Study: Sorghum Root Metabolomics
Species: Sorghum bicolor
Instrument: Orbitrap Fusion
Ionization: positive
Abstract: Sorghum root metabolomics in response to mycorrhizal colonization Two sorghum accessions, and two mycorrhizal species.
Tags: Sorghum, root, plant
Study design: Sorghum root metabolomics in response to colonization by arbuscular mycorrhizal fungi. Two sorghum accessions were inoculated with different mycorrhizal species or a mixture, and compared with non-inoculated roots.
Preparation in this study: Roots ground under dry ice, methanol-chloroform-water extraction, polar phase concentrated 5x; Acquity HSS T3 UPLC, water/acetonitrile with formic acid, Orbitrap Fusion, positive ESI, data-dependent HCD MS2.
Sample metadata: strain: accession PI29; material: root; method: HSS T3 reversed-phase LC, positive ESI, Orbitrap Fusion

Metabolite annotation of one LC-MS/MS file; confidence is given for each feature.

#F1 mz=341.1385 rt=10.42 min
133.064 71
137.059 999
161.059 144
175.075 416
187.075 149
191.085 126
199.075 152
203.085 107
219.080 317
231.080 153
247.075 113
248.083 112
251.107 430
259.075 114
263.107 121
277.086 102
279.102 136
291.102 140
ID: Composition C20H21O5+; not identified further. (p = 1.00).
Peak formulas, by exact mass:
m/z 279.102 C18H15O3+ (loss of C2H6O2)
m/z 277.086 C18H13O3+ (loss of C2H8O2)
m/z 263.107 C18H15O2+ (loss of C2H6O3)
m/z 259.075 C18H11O2+ (loss of C2H10O3)
m/z 251.107 C17H15O2+ (loss of C3H6O3)
m/z 248.083 C17H12O2+•
m/z 247.075 C17H11O2+ (loss of C3H10O3)
m/z 231.080 C17H11O+
m/z 219.080 C16H11O+
m/z 203.085 C16H11+
m/z 199.075 C13H11O2+
m/z 191.085 C15H11+
m/z 187.075 C12H11O2+
m/z 175.075 C11H11O2+
m/z 161.059 C10H9O2+
m/z 137.059 C8H9O2+
m/z 133.064 C9H9O+
Possible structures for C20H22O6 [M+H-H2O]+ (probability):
10% Dehydrodiconiferyl alcohol, COc1cc(C2Oc3c(OC)cc(C=CCO)cc3C2CO)ccc1O
3% COc1cc(C2Oc3cc(C=CCO)cc(OC)c3C2CO)ccc1O
87% other

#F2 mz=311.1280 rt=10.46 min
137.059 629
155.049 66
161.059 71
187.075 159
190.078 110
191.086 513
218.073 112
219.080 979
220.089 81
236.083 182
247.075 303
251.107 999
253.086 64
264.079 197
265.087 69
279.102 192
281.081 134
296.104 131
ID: Composition C19H19O4+; not identified further. (p = 1.00).
Peak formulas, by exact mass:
m/z 296.104 C18H16O4+•
m/z 253.086 C16H13O3+ (loss of C3H6O)
m/z 251.107 C17H15O2+ (loss of C2H4O2)
m/z 247.075 C17H11O2+ (loss of C2H8O2)
m/z 236.083 C16H12O2+•
m/z 219.080 C16H11O+ (loss of C3H8O3)
m/z 191.086 C15H11+
m/z 190.078 C15H10+•
m/z 187.075 C12H11O2+
m/z 161.059 C10H9O2+
m/z 155.049 C11H7O+
m/z 137.059 C8H9O2+

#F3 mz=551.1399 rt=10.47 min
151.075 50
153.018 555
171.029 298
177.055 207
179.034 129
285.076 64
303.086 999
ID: Composition C25H27O14+; not identified further. Likely class: Flavonoids. (p = 1.00).
Peak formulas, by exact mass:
m/z 303.086 C16H15O6+
m/z 285.076 C16H13O5+
m/z 179.034 C9H7O4+
m/z 177.055 C10H9O3+
m/z 171.029 C7H7O5+
m/z 153.018 C7H5O4+
m/z 151.075 C9H11O2+

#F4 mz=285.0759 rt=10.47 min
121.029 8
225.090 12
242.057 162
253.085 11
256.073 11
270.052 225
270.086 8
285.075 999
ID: Composition C16H13O5+; not identified further. (p = 1.00).
Peak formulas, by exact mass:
m/z 285.075 C16H13O5+ (precursor)
m/z 270.052 C15H10O5+•
m/z 242.057 C14H10O4+•

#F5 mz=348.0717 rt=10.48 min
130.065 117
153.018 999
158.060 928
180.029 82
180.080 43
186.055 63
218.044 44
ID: Precursor ion composition C16H14NO8+; no structure assigned.
Peak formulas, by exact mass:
m/z 218.044 C11H8NO4+
m/z 186.055 C11H8NO2+
m/z 180.080 C13H10N+
m/z 180.029 C8H6NO4+
m/z 158.060 C10H8NO+
m/z 153.018 C7H5O4+

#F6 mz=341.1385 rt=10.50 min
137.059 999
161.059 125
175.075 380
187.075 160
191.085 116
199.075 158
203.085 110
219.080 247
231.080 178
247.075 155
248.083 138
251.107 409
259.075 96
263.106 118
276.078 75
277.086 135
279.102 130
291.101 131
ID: Composition C20H21O5+; not identified further. (p = 1.00).
Peak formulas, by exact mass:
m/z 291.101 C19H15O3+ (loss of CH6O2)
m/z 277.086 C18H13O3+ (loss of C2H8O2)
m/z 263.106 C18H15O2+ (loss of C2H6O3)
m/z 259.075 C18H11O2+ (loss of C2H10O3)
m/z 251.107 C17H15O2+ (loss of C3H6O3)
m/z 248.083 C17H12O2+•
m/z 247.075 C17H11O2+ (loss of C3H10O3)
m/z 231.080 C17H11O+
m/z 219.080 C16H11O+
m/z 203.085 C16H11+
m/z 199.075 C13H11O2+
m/z 191.085 C15H11+
m/z 187.075 C12H11O2+
m/z 175.075 C11H11O2+
m/z 161.059 C10H9O2+
m/z 137.059 C8H9O2+

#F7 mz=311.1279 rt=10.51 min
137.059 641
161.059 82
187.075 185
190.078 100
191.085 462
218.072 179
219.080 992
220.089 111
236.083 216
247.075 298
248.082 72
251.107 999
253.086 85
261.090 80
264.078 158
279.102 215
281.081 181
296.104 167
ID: Composition C19H19O4+; not identified further. (p = 1.00).
Peak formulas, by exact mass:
m/z 296.104 C18H16O4+•
m/z 264.078 C17H12O3+•
m/z 261.090 C18H13O2+ (loss of CH6O2)
m/z 253.086 C16H13O3+ (loss of C3H6O)
m/z 251.107 C17H15O2+ (loss of C2H4O2)
m/z 247.075 C17H11O2+ (loss of C2H8O2)
m/z 236.083 C16H12O2+•
m/z 219.080 C16H11O+ (loss of C3H8O3)
m/z 218.072 C16H10O+•
m/z 191.085 C15H11+
m/z 190.078 C15H10+•
m/z 187.075 C12H11O2+
m/z 161.059 C10H9O2+
m/z 137.059 C8H9O2+

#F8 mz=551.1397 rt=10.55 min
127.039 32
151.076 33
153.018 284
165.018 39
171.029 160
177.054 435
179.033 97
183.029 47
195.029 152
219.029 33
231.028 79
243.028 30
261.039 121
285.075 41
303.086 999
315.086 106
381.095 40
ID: C25H27O14+; most likely C25H26O14 as [M+H]+. No structure assigned. Likely class: Flavonoids. (p = 0.96).
Peak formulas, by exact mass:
m/z 381.095 C21H17O7+
m/z 315.086 C17H15O6+
m/z 303.086 C16H15O6+
m/z 285.075 C16H13O5+
m/z 261.039 C13H9O6+
m/z 231.028 C12H7O5+
m/z 195.029 C9H7O5+
m/z 183.029 C8H7O5+
m/z 179.033 C9H7O4+
m/z 177.054 C10H9O3+
m/z 171.029 C7H7O5+
m/z 153.018 C7H5O4+
Possible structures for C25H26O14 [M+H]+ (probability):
19% COc1ccc(C2CC(=O)c3c(O)cc(OC4OC(COC(=O)CC(=O)O)C(O)C(O)C4O)cc3O2)cc1O (in silico)
81% other

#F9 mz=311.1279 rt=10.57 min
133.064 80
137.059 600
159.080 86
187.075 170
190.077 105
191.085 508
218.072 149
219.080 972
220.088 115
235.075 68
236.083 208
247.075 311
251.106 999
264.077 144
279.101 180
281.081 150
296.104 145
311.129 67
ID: Composition C19H19O4+; not identified further. (p = 1.00).
Peak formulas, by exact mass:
m/z 311.129 C19H19O4+ (precursor)
m/z 296.104 C18H16O4+•
m/z 281.081 C17H13O4+ (loss of C2H6)
m/z 279.101 C18H15O3+ (loss of CH4O)
m/z 264.077 C17H12O3+•
m/z 251.106 C17H15O2+ (loss of C2H4O2)
m/z 247.075 C17H11O2+ (loss of C2H8O2)
m/z 236.083 C16H12O2+•
m/z 235.075 C16H11O2+ (loss of C3H8O2)
m/z 220.088 C16H12O+•
m/z 219.080 C16H11O+ (loss of C3H8O3)
m/z 218.072 C16H10O+•
m/z 191.085 C15H11+
m/z 190.077 C15H10+•
m/z 187.075 C12H11O2+
m/z 159.080 C11H11O+
m/z 137.059 C8H9O2+
m/z 133.064 C9H9O+

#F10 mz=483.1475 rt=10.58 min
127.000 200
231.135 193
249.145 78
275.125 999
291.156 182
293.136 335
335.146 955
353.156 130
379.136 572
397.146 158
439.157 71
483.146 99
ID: C20H28NaO12+; most likely C20H28O12 as [M+Na]+. No structure assigned. (p = 0.98).
Peak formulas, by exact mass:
m/z 483.146 C20H28NaO12+ (precursor)
m/z 439.157 C19H28NaO10+ (loss of CO2)
m/z 397.146 C17H26NaO9+ (loss of C3H2O3)
m/z 379.136 C17H24NaO8+
m/z 353.156 C16H26NaO7+
m/z 335.146 C16H24NaO6+
m/z 293.136 C14H22NaO5+
m/z 291.156 C15H24NaO4+
m/z 275.125 C14H20NaO4+
m/z 249.145 C13H22NaO3+
m/z 231.135 C13H20NaO2+
m/z 127.000 C3H4NaO4+

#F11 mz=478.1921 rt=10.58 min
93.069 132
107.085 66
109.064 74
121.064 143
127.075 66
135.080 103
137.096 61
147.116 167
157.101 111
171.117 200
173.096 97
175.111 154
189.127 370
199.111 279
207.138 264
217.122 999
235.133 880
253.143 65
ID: Best ion formula, uncertain: C20H32NO12+. (p = 0.73).
Peak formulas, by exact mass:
m/z 253.143 C14H21O4+
m/z 235.133 C14H19O3+
m/z 217.122 C14H17O2+
m/z 207.138 C13H19O2+
m/z 199.111 C14H15O+
m/z 189.127 C13H17O+
m/z 175.111 C12H15O+
m/z 173.096 C12H13O+
m/z 171.117 C13H15+
m/z 157.101 C12H13+
m/z 147.116 C11H15+
m/z 137.096 C9H13O+
m/z 135.080 C9H11O+
m/z 127.075 C7H11O2+
m/z 121.064 C8H9O+
m/z 109.064 C7H9O+
m/z 107.085 C8H11+
m/z 93.069 C7H9+

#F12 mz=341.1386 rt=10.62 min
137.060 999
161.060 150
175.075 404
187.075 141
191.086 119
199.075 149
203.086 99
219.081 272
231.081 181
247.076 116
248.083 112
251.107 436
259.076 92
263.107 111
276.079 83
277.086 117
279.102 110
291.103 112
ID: Composition C20H21O5+; not identified further. (p = 1.00).
Peak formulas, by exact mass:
m/z 231.081 C17H11O+
m/z 219.081 C16H11O+
m/z 203.086 C16H11+
m/z 199.075 C13H11O2+
m/z 191.086 C15H11+
m/z 187.075 C12H11O2+
m/z 175.075 C11H11O2+
m/z 161.060 C10H9O2+
m/z 137.060 C8H9O2+
Possible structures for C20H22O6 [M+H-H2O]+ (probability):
10% Dehydrodiconiferyl alcohol, COc1cc(C2Oc3c(OC)cc(C=CCO)cc3C2CO)ccc1O
3% COc1cc(C2Oc3cc(C=CCO)cc(OC)c3C2CO)ccc1O
87% other

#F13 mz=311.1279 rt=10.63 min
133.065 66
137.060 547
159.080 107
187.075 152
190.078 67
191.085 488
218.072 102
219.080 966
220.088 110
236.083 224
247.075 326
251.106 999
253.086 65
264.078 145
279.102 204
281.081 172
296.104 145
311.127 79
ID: Composition C19H19O4+; not identified further. (p = 1.00).
Peak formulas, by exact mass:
m/z 311.127 C19H19O4+ (precursor)
m/z 296.104 C18H16O4+•
m/z 281.081 C17H13O4+ (loss of C2H6)
m/z 279.102 C18H15O3+ (loss of CH4O)
m/z 264.078 C17H12O3+•
m/z 251.106 C17H15O2+ (loss of C2H4O2)
m/z 247.075 C17H11O2+ (loss of C2H8O2)
m/z 236.083 C16H12O2+•
m/z 220.088 C16H12O+•
m/z 219.080 C16H11O+ (loss of C3H8O3)
m/z 218.072 C16H10O+•
m/z 191.085 C15H11+
m/z 187.075 C12H11O2+
m/z 159.080 C11H11O+
m/z 137.060 C8H9O2+
m/z 133.065 C9H9O+

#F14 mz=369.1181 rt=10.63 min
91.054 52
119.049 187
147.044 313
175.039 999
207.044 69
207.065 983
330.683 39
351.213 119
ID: Composition C17H21O9+; not identified further. Likely class: Cinnamic acids and derivatives. (p = 1.00).
Peak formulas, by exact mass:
m/z 207.065 C11H11O4+
m/z 175.039 C10H7O3+
m/z 147.044 C9H7O2+
m/z 119.049 C8H7O+
m/z 91.054 C7H7+

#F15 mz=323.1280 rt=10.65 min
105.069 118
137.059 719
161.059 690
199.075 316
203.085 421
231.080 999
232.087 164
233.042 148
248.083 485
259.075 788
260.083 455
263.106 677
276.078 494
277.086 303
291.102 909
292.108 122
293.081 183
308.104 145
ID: Composition C20H19O4+; not identified further. (p = 1.00).
Peak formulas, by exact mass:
m/z 308.104 C19H16O4+•
m/z 292.108 C19H16O3+•
m/z 291.102 C19H15O3+ (loss of CH4O)
m/z 277.086 C18H13O3+ (loss of C2H6O)
m/z 276.078 C18H12O3+•
m/z 263.106 C18H15O2+ (loss of C2H4O2)
m/z 260.083 C18H12O2+•
m/z 259.075 C18H11O2+ (loss of C2H8O2)
m/z 248.083 C17H12O2+•
m/z 232.087 C17H12O+•
m/z 231.080 C17H11O+ (loss of C3H8O3)
m/z 203.085 C16H11+
m/z 199.075 C13H11O2+
m/z 161.059 C10H9O2+
m/z 137.059 C8H9O2+
m/z 105.069 C8H9+

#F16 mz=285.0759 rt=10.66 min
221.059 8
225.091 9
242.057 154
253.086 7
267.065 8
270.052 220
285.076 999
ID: Composition C16H13O5+; not identified further. (p = 1.00).
Peak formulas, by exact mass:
m/z 285.076 C16H13O5+ (precursor)
m/z 270.052 C15H10O5+•
m/z 242.057 C14H10O4+•

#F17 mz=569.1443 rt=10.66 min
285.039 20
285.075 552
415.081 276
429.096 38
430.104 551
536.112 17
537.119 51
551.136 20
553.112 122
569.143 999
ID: Best ion formula, uncertain: C32H25O10+. (p = 0.72).
Peak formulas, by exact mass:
m/z 569.143 C32H25O10+ (precursor)
m/z 553.112 C31H21O10+ (loss of CH4)
m/z 430.104 C25H18O7+•
m/z 429.096 C25H17O7+
m/z 415.081 C24H15O7+
m/z 285.075 C16H13O5+

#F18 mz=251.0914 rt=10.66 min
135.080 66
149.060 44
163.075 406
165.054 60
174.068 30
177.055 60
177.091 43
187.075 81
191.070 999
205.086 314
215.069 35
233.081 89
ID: C13H15O5+; most likely C13H14O5 as [M+H]+. No structure assigned. (p = 0.85).
Peak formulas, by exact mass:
m/z 233.081 C13H13O4+ (loss of H2O)
m/z 205.086 C12H13O3+ (loss of CH2O2)
m/z 191.070 C11H11O3+ (loss of C2H4O2)
m/z 187.075 C12H11O2+ (loss of CH2O2 + H2O)
m/z 177.091 C11H13O2+ (loss of C2H2O3)
m/z 177.055 C10H9O3+ (loss of C3H6O2)
m/z 165.054 C9H9O3+ (loss of C4H6O2)
m/z 163.075 C10H11O2+ (loss of C3H4O3)
m/z 149.060 C9H9O2+
m/z 135.080 C9H11O+

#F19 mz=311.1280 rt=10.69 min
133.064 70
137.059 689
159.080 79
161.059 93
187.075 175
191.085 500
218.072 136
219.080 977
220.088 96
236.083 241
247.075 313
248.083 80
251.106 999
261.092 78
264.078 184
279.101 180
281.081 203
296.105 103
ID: Composition C19H19O4+; not identified further. (p = 1.00).
Peak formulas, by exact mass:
m/z 281.081 C17H13O4+ (loss of C2H6)
m/z 279.101 C18H15O3+ (loss of CH4O)
m/z 264.078 C17H12O3+•
m/z 251.106 C17H15O2+ (loss of C2H4O2)
m/z 247.075 C17H11O2+ (loss of C2H8O2)
m/z 236.083 C16H12O2+•
m/z 219.080 C16H11O+ (loss of C3H8O3)
m/z 218.072 C16H10O+•
m/z 191.085 C15H11+
m/z 187.075 C12H11O2+
m/z 161.059 C10H9O2+
m/z 159.080 C11H11O+
m/z 137.059 C8H9O2+
m/z 133.064 C9H9O+

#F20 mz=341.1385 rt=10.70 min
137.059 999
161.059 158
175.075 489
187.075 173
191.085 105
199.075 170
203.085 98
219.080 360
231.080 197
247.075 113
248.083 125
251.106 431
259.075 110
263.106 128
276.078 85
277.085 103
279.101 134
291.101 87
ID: Composition C20H21O5+; not identified further. (p = 1.00).
Peak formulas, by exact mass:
m/z 291.101 C19H15O3+ (loss of CH6O2)
m/z 279.101 C18H15O3+ (loss of C2H6O2)
m/z 277.085 C18H13O3+ (loss of C2H8O2)
m/z 263.106 C18H15O2+ (loss of C2H6O3)
m/z 259.075 C18H11O2+ (loss of C2H10O3)
m/z 251.106 C17H15O2+ (loss of C3H6O3)
m/z 248.083 C17H12O2+•
m/z 247.075 C17H11O2+ (loss of C3H10O3)
m/z 231.080 C17H11O+
m/z 219.080 C16H11O+
m/z 203.085 C16H11+
m/z 199.075 C13H11O2+
m/z 191.085 C15H11+
m/z 187.075 C12H11O2+
m/z 175.075 C11H11O2+
m/z 161.059 C10H9O2+
m/z 137.059 C8H9O2+

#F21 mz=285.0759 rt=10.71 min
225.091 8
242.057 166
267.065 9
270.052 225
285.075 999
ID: Composition C16H13O5+; not identified further. (p = 1.00).
Peak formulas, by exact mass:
m/z 285.075 C16H13O5+ (precursor)
m/z 270.052 C15H10O5+•
m/z 242.057 C14H10O4+•

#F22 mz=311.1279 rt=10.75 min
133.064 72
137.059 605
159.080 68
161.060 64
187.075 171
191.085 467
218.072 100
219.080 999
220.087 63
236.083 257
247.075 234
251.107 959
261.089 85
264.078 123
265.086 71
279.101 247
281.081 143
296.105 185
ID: Composition C19H19O4+; not identified further. (p = 1.00).
Peak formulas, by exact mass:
m/z 279.101 C18H15O3+ (loss of CH4O)
m/z 265.086 C17H13O3+ (loss of C2H6O)
m/z 264.078 C17H12O3+•
m/z 251.107 C17H15O2+ (loss of C2H4O2)
m/z 247.075 C17H11O2+ (loss of C2H8O2)
m/z 236.083 C16H12O2+•
m/z 219.080 C16H11O+ (loss of C3H8O3)
m/z 218.072 C16H10O+•
m/z 191.085 C15H11+
m/z 187.075 C12H11O2+
m/z 161.060 C10H9O2+
m/z 159.080 C11H11O+
m/z 137.059 C8H9O2+
m/z 133.064 C9H9O+

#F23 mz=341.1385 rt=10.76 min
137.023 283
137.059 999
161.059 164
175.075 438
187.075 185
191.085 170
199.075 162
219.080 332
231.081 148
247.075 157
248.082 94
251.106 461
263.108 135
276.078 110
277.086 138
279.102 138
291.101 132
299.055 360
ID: Composition C20H21O5+; not identified further. (p = 1.00).
Peak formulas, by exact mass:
m/z 291.101 C19H15O3+ (loss of CH6O2)
m/z 276.078 C18H12O3+•
m/z 251.106 C17H15O2+ (loss of C3H6O3)
m/z 247.075 C17H11O2+ (loss of C3H10O3)
m/z 231.081 C17H11O+
m/z 219.080 C16H11O+
m/z 199.075 C13H11O2+
m/z 191.085 C15H11+
m/z 187.075 C12H11O2+
m/z 175.075 C11H11O2+
m/z 161.059 C10H9O2+
m/z 137.059 C8H9O2+
m/z 137.023 C7H5O3+
Possible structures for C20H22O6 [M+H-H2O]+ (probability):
9% Dehydrodiconiferyl alcohol, COc1cc(C2Oc3c(OC)cc(C=CCO)cc3C2CO)ccc1O
3% COc1cc(C2Oc3cc(C=CCO)cc(OC)c3C2CO)ccc1O
88% other

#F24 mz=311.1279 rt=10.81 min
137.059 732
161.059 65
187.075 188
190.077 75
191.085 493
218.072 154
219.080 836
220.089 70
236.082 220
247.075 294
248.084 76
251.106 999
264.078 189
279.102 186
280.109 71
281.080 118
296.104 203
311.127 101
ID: Composition C19H19O4+; not identified further. (p = 1.00).
Peak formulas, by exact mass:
m/z 311.127 C19H19O4+ (precursor)
m/z 296.104 C18H16O4+•
m/z 281.080 C17H13O4+ (loss of C2H6)
m/z 264.078 C17H12O3+•
m/z 251.106 C17H15O2+ (loss of C2H4O2)
m/z 247.075 C17H11O2+ (loss of C2H8O2)
m/z 236.082 C16H12O2+•
m/z 219.080 C16H11O+ (loss of C3H8O3)
m/z 218.072 C16H10O+•
m/z 191.085 C15H11+
m/z 187.075 C12H11O2+
m/z 161.059 C10H9O2+
m/z 137.059 C8H9O2+

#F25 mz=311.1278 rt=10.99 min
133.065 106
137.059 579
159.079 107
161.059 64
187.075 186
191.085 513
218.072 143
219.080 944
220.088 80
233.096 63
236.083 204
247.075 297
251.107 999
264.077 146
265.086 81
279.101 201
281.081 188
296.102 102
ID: Composition C19H19O4+; not identified further. (p = 1.00).
Peak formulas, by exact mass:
m/z 279.101 C18H15O3+ (loss of CH4O)
m/z 264.077 C17H12O3+•
m/z 251.107 C17H15O2+ (loss of C2H4O2)
m/z 247.075 C17H11O2+ (loss of C2H8O2)
m/z 236.083 C16H12O2+•
m/z 233.096 C17H13O+ (loss of C2H6O3)
m/z 219.080 C16H11O+ (loss of C3H8O3)
m/z 218.072 C16H10O+•
m/z 191.085 C15H11+
m/z 187.075 C12H11O2+
m/z 161.059 C10H9O2+
m/z 159.079 C11H11O+
m/z 137.059 C8H9O2+
m/z 133.065 C9H9O+

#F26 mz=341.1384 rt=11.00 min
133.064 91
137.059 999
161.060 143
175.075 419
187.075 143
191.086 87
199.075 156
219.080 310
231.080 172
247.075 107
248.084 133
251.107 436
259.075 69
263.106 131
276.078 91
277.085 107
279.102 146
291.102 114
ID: Composition C20H21O5+; not identified further. (p = 1.00).
Peak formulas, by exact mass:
m/z 277.085 C18H13O3+ (loss of C2H8O2)
m/z 263.106 C18H15O2+ (loss of C2H6O3)
m/z 259.075 C18H11O2+ (loss of C2H10O3)
m/z 251.107 C17H15O2+ (loss of C3H6O3)
m/z 247.075 C17H11O2+ (loss of C3H10O3)
m/z 231.080 C17H11O+
m/z 219.080 C16H11O+
m/z 199.075 C13H11O2+
m/z 191.086 C15H11+
m/z 187.075 C12H11O2+
m/z 175.075 C11H11O2+
m/z 161.060 C10H9O2+
m/z 137.059 C8H9O2+
m/z 133.064 C9H9O+
Possible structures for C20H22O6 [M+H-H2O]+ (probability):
10% Dehydrodiconiferyl alcohol, COc1cc(C2Oc3c(OC)cc(C=CCO)cc3C2CO)ccc1O
3% COc1cc(C2Oc3cc(C=CCO)cc(OC)c3C2CO)ccc1O
87% other

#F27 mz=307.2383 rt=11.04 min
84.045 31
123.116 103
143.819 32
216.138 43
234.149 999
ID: Composition C18H31N2O2+; not identified further. (p = 0.99).
Peak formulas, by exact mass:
m/z 234.149 C14H20NO2+ (loss of C4H11N)
m/z 123.116 C9H15+
Possible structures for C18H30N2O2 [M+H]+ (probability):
23% CC1CCC2C(=O)N(C3CC(C)(C)NC(C)(C)C3)C(=O)C2C1
6% CC1CCCc2c1c(O)n(C1CC(C)(C)NC(C)(C)C1)c2O
71% other

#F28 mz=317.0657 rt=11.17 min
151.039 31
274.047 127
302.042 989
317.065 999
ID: Composition C16H13O7+; not identified further. Likely class: Flavonoids. (p = 1.00).
Peak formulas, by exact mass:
m/z 317.065 C16H13O7+ (precursor)
m/z 302.042 C15H10O7+•
m/z 274.047 C14H10O6+•

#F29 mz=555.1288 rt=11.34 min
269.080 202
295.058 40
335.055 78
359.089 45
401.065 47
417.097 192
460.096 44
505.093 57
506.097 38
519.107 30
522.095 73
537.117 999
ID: C31H23O10+; most likely C31H22O10 as [M+H]+. No structure assigned. (p = 0.96).
Peak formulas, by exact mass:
m/z 537.117 C31H21O9+ (loss of H2O)
m/z 417.097 C24H17O7+
m/z 401.065 C23H13O7+
m/z 359.089 C22H15O5+
m/z 335.055 C19H11O6+
m/z 295.058 C17H11O5+
m/z 269.080 C16H13O4+
